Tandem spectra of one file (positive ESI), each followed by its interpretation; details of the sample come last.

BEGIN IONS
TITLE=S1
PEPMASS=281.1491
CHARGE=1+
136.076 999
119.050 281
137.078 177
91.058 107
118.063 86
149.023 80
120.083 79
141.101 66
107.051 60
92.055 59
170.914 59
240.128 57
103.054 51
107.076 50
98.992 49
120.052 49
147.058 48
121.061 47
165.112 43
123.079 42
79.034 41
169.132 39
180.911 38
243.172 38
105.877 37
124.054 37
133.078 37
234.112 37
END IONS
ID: Ion C14H21N2O4+, likely [M+H]+ of C14H20N2O4; structure open. Likely class: Carboxylic acids and derivatives. (p = 0.95). It comes off at 0.7 min.
Assigned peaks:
  165.112 C7H17O4+
  149.023 C8H5O3+
  136.076 C8H10NO+
  121.061 C3H9N2O3+
  119.050 C8H7O+
  103.054 C8H7+
Chance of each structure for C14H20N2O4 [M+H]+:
  Tyrosyl-Valine, CC(C)C(NC(=O)C(N)Cc1ccc(O)cc1)C(=O)O: 6%
  CCCC(NC(=O)C(N)Cc1ccc(O)cc1)C(=O)O (in silico): 4%
  something else: 90%

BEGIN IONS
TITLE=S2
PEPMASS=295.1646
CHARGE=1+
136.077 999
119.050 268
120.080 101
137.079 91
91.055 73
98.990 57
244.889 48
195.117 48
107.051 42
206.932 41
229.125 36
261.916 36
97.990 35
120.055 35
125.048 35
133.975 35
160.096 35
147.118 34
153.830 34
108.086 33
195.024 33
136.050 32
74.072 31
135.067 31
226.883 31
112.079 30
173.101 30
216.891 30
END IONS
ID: Ion C15H23N2O4+, likely [M+H]+ of C15H22N2O4; structure open. Likely class: Carboxylic acids and derivatives. (p = 0.95). It comes off at 2.3 min.
Assigned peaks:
  136.077 C8H10NO+
  120.080 C8H10N+
  119.050 C8H7O+
  91.055 C7H7+

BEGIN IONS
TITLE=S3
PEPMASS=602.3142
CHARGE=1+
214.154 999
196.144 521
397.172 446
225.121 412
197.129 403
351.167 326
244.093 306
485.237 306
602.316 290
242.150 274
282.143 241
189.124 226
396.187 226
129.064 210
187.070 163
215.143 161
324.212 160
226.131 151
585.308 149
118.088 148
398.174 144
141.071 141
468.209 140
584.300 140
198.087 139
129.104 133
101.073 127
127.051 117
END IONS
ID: Ion C25H44N7O10+, likely [M+H]+ of C25H43N7O10; structure open. Likely class: Carboxylic acids and derivatives. (p = 0.95). It comes off at 3.0 min.
Assigned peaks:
  602.316 C25H44N7O10+ (precursor)
  584.300 C25H42N7O9+
  397.172 C17H25N4O7+
  324.212 C13H30N3O6+
  242.150 C11H20N3O3+
  226.131 C9H16N5O2+
  215.143 C15H19O+
  214.154 C10H20N3O2+
  198.087 C8H12N3O3+
  197.129 C10H17N2O2+
  196.144 C10H18N3O+
  189.124 C8H17N2O3+
  141.071 C11H9+
  127.051 C5H7N2O2+

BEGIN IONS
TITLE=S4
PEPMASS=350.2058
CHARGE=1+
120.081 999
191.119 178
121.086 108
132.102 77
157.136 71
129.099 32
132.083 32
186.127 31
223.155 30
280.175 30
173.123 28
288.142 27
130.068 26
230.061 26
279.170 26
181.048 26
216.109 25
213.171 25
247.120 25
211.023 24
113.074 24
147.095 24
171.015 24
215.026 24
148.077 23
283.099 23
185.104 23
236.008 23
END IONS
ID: Ion C18H28N3O4+, likely [M+H]+ of C18H27N3O4; structure open. (p = 0.92). It comes off at 3.9 min.
Assigned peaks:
  191.119 C11H15N2O+
  132.102 C6H14NO2+
  120.081 C8H10N+

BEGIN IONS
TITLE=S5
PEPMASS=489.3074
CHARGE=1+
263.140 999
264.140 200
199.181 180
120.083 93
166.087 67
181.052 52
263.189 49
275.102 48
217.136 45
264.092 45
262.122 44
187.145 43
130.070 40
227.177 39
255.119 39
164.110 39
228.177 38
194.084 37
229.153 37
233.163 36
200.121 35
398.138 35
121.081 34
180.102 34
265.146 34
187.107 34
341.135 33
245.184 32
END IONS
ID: Ion C26H41N4O5+, likely [M+H]+ of C26H40N4O5; structure open. Likely class: Polypeptides. (p = 0.94). It comes off at 4.9 min.
Assigned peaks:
  275.102 C14H15N2O4+
  264.140 C18H18NO+
  263.140 C14H19N2O3+
  262.122 C18H16NO+
  199.181 C11H23N2O+
  187.145 C9H19N2O2+
  166.087 C9H12NO2+
Chance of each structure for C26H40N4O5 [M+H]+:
  CCC(C)C(NC(=O)C(N)CC(C)C)C(=O)N1CCCC1C(=O)NC(Cc1ccccc1)C(=O)O (in silico): 6%
  CCC(C)C(N)C(=O)NC(C(=O)N1CCCC1C(=O)NC(Cc1ccccc1)C(=O)O)C(C)CC (in silico): 4%
  CC(C)CC(N)C(=O)NC(CC(C)C)C(=O)N1CCCC1C(=O)NC(Cc1ccccc1)C(=O)O (in silico): 4%
  CCC(C)C(N)C(=O)NC(CC(C)C)C(=O)N1CCCC1C(=O)NC(Cc1ccccc1)C(=O)O (in silico): 4%
  something else: 82%

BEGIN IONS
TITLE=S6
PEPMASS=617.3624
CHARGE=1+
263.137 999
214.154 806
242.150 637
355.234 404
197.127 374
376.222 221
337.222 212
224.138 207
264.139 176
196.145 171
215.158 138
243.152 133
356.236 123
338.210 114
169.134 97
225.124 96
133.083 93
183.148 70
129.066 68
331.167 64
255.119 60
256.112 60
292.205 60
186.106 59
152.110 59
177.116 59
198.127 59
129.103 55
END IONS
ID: Ion C31H49N6O7+, likely [M+H]+ of C31H48N6O7; structure open. Likely class: Polypeptides. (p = 0.95). It comes off at 5.2 min.
Assigned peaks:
  355.234 C17H31N4O4+
  292.205 C21H26N+
  256.112 C19H14N+
  242.150 C11H20N3O3+
  225.124 C11H17N2O3+
  198.127 C14H16N+
  196.145 C10H18N3O+
  169.134 C9H17N2O+
  129.103 C6H13N2O+
  129.066 C5H9N2O2+

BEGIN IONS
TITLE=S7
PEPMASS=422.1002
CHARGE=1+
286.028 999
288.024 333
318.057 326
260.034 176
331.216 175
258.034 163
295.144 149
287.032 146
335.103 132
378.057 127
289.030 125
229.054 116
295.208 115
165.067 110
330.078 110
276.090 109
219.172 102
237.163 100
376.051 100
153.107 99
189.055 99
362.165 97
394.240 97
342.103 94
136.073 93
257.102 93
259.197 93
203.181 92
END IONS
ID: O-Des[2-aminoethyl]-O-carboxymethyl dehydroamlodipine, CCOC(=O)c1c(COCC(=O)O)nc(C)c(C(=O)OC)c1-c1ccccc1Cl; C20H20ClNO7, [M+H]+. No standard was run. Likely class: Benzene and substituted derivatives. (p = 0.92). It comes off at 6.9 min.
Assigned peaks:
  335.103 C18H20ClO4+
  286.028 C15H9ClNO3+
  260.034 C10H11ClNO5+
  258.034 C14H9ClNO2+
  257.102 C12H17O6+
  237.163 C18H21+
  189.055 C11H9O3+
  165.067 C7H14ClO2+
Chance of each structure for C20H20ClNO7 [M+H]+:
  O-Des[2-aminoethyl]-O-carboxymethyl dehydroamlodipine, CCOC(=O)c1c(COCC(=O)O)nc(C)c(C(=O)OC)c1-c1ccccc1Cl: 92%
  something else: 8%

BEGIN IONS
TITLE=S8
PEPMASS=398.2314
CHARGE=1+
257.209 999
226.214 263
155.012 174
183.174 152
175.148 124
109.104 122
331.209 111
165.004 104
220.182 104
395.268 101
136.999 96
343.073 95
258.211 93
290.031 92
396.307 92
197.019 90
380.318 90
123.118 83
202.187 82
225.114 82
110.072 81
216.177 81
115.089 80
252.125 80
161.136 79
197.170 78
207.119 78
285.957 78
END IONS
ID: [M+H]+ of LPE 12:0, C17H36NO7P (rule-based lipid annotation). It comes off at 7.2 min.
Assigned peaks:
  257.209 C15H29O3+
  207.119 C16H15+
  183.174 C12H23O+
  175.148 C13H19+

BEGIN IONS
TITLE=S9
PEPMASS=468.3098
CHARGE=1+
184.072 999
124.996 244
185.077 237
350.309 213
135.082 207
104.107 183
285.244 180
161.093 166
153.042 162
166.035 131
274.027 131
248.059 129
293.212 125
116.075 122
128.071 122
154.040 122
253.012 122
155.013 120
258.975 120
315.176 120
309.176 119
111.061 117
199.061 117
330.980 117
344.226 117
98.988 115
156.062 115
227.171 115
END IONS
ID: [M+H]+ of LPC 14:0, C22H46NO7P (rule-based lipid annotation). It comes off at 8.2 min.
Assigned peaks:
  285.244 C17H33O3+
  135.082 C9H11O+
  128.071 C6H10NO2+
  104.107 C5H14NO+

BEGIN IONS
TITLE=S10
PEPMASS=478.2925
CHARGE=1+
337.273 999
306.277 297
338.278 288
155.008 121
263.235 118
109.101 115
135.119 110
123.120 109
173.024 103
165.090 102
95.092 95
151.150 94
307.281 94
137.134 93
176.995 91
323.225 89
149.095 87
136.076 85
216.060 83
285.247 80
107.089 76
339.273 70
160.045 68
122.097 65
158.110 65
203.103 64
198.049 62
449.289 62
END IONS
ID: LPE 18:2, C23H44NO7P, [M+H]+; lysophosphatidylethanolamine by its class-specific fragments. It comes off at 8.8 min.
Assigned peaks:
  337.273 C21H37O3+
  306.277 C20H36NO+
  263.235 C18H31O+
  176.995 C5H6O5P+
  136.076 C8H10NO+
  122.097 C8H12N+
  109.101 C8H13+

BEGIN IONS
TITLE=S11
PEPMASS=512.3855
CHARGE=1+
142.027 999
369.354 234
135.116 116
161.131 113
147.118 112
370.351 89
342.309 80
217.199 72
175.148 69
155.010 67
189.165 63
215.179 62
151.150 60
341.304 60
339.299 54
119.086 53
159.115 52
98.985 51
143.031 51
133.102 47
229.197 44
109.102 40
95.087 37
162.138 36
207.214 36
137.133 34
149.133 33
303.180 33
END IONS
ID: Ion C29H55NO4P+, likely [M+H]+ of C29H54NO4P; structure open. Likely class: Steroids and steroid derivatives. (p = 0.75). It comes off at 11.3 min.
Assigned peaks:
  369.354 C27H45+
  229.197 C17H25+
  215.179 C16H23+
  189.165 C14H21+
  175.148 C13H19+
  147.118 C11H15+
  142.027 C2H9NO4P+
  135.116 C10H15+
  133.102 C10H13+
  119.086 C9H11+
  98.985 H4O4P+
Chance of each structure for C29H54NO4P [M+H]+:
  CC(C)CCCC(C)C1CCC2C3CCC4CC(OP(=O)(O)OCCN)CCC4(C)C3CCC12C (in silico): 16%
  something else: 84%

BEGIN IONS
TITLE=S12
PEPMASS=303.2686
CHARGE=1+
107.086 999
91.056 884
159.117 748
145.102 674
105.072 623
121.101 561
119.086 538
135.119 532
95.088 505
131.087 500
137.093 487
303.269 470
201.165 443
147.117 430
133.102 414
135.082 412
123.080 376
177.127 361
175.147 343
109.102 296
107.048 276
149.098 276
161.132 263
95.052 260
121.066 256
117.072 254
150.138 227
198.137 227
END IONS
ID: Ion formula C21H35O+; adduct and structure open. (p = 0.98). It comes off at 12.0 min.
Assigned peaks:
  303.269 C21H35O+ (precursor)
  201.165 C15H21+
  177.127 C12H17O+
  161.132 C12H17+
  159.117 C12H15+
  147.117 C11H15+
  145.102 C11H13+
  135.082 C9H11O+
  133.102 C10H13+
  131.087 C10H11+
  123.080 C8H11O+
  121.101 C9H13+
  121.066 C8H9O+
  119.086 C9H11+
  109.102 C8H13+
  107.086 C8H11+
  107.048 C7H7O+

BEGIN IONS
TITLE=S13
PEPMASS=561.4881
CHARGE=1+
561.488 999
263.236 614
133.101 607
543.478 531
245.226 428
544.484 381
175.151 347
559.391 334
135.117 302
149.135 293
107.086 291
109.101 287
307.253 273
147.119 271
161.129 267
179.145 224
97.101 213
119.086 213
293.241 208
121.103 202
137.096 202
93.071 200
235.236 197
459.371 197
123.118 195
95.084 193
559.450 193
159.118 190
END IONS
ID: Ion formula C36H65O4+; adduct and structure open. (p = 0.94). It comes off at 12.1 min.
Assigned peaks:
  561.488 C36H65O4+ (precursor)
  543.478 C36H63O3+
  263.236 C18H31O+
  245.226 C18H29+
  159.118 C12H15+
  137.096 C9H13O+
  135.117 C10H15+
  133.101 C10H13+
  123.118 C9H15+
  121.103 C9H13+
  119.086 C9H11+
  109.101 C8H13+
  107.086 C8H11+
  97.101 C7H13+
  95.084 C7H11+
  93.071 C7H9+

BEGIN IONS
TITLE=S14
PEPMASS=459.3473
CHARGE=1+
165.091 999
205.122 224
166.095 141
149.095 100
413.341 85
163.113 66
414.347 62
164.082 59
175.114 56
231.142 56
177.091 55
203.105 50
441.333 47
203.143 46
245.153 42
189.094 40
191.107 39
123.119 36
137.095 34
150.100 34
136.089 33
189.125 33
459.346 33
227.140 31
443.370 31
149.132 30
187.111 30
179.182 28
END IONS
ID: Ion formula C29H47O4+; adduct and structure open. Likely class: Prenol lipids. (p = 1.00). It comes off at 12.7 min.
Assigned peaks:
  459.346 C29H47O4+ (precursor)
  413.341 C28H45O2+
  245.153 C16H21O2+
  205.122 C13H17O2+
  203.143 C14H19O+
  177.091 C11H13O2+
  165.091 C10H13O2+
  163.113 C11H15O+
  149.095 C10H13O+
Chance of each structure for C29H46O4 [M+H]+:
  CC(=CCCC(C)CCCC(C)CCCC1(C)CCc2c(C)c(O)c(C)c(C)c2O1)C(=O)O (in silico): 14%
  Cc1c(C)c2c(c(C=O)c1O)CCC(C)(C(=O)CCC(C)CCCC(C)CCCC(C)C)O2: 10%
  something else: 76%

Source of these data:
Species: Homo sapiens
Instrument: maXis
Study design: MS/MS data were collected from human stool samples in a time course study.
Run details: method: maXis instrument, MS/MS; material: stool
Study: Human Stool Study from Human Stool
Keywords: Human, Time Course, Stool
